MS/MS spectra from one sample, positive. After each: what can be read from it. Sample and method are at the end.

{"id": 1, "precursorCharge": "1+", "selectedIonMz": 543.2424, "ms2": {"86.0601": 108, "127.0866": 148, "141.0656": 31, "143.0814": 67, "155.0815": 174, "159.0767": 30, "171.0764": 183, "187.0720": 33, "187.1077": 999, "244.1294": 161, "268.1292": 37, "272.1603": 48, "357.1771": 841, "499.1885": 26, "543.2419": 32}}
Fragment formulas: 244.1294 C10H18N3O4+, 187.1077 C8H15N2O3+, 171.0764 C7H11N2O3+, 155.0815 C7H11N2O2+, 127.0866 C6H11N2O+, 86.0601 C4H8NO+. Likely formula C22H34N6O10 ([M+H]+, ion C22H35N6O10+). Confidence 0.94. Eluted at 0.5 min.

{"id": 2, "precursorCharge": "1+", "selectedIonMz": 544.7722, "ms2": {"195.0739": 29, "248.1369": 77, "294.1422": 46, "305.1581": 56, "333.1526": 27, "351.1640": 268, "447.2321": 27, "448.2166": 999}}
Unknown. Eluted at 1.9 min.

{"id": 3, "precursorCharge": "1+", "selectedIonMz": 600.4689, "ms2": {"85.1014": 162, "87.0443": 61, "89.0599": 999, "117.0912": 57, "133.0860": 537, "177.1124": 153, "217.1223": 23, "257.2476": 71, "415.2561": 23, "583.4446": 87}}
Tentative: Polidocanol (C30H62O10, [M+NH4]+), CCCCCCCCCCCCOCCOCCOCCOCCOCCOCCOCCOCCOCCO, or a close isomer. The spectrum does not place double bonds or branches. (Organooxygen compounds). Eluted at 5.4 min.

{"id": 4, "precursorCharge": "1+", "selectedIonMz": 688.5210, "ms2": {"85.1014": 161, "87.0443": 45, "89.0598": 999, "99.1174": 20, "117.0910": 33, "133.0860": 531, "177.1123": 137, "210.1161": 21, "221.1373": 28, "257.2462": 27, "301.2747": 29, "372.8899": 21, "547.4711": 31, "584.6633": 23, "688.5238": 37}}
Assigned ions: 177.1123 C8H17O4+, 133.0860 C6H13O3+, 89.0598 C4H9O2+, 87.0443 C4H7O2+, 85.1014 C6H13+. Likely formula C34H70O12 ([M+NH4]+, ion C34H74NO12+). Likely class: Organooxygen compounds. Confidence 0.98. Eluted at 5.4 min.
Chance of each structure for C34H70O12 [M+NH4]+: CCCCCCCCCCCCOCCOCCOCCOCCOCCOCCOCCOCCOCCOCCOCCO, p=0.46; CCCCCCCCCCOCC(C)OCC(C)OCCOCCOCCOCCOCCOCCOCCOCCOCCO (in silico), p=0.06; not listed, p=0.48

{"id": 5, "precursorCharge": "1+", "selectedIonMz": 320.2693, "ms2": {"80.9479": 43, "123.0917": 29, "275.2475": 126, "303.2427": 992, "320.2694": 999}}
Assigned ions: 303.2427 C19H31N2O+, 275.2475 C18H31N2+. Ion formula C19H34N3O+; adduct and structure open. Confidence 0.99. Eluted at 4.8 min.

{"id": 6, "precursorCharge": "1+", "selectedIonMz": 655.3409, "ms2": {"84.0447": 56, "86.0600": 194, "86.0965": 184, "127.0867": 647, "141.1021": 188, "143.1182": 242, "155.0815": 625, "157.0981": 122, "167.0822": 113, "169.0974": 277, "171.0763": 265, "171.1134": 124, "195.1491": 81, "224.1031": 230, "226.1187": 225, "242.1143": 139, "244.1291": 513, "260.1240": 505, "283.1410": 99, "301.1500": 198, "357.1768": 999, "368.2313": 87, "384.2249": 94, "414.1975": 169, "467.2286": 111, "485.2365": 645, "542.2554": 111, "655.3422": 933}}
Likely formula C28H46N8O10 ([M+H]+, ion C28H47N8O10+). Confidence 0.93. Eluted at 1.7 min.

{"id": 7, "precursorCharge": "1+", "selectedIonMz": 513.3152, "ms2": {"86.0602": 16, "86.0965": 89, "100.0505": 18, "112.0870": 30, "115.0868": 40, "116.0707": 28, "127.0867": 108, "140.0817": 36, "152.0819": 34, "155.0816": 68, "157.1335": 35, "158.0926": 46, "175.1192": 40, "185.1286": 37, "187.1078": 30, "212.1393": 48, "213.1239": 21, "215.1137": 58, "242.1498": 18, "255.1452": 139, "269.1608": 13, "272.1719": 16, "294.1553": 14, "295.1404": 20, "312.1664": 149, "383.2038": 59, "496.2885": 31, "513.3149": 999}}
Likely formula C22H40N8O6 ([M+H]+, ion C22H41N8O6+). Likely class: Polypeptides. Confidence 0.99. Eluted at 0.5 min.

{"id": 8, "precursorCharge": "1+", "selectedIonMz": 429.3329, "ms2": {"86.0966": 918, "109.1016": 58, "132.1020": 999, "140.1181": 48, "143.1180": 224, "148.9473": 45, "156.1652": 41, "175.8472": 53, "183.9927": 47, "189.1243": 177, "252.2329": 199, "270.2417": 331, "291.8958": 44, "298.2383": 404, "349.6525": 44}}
Fragment formulas: 298.2383 C17H32NO3+, 143.1180 C7H15N2O+, 132.1020 C6H14NO2+, 86.0966 C5H12N+. Likely formula C23H44N2O5 ([M+H]+, ion C23H45N2O5+). Likely class: Carboxylic acids and derivatives. Confidence 0.99. Eluted at 5.3 min.

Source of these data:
Species: Bacillus
Mass spectrometer: Q Exactive
Study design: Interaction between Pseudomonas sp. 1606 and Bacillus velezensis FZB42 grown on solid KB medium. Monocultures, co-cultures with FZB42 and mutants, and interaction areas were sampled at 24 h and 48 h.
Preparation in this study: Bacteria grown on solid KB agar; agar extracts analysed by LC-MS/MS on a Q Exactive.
Time: 24 h
Title: Pseud Bac interaction
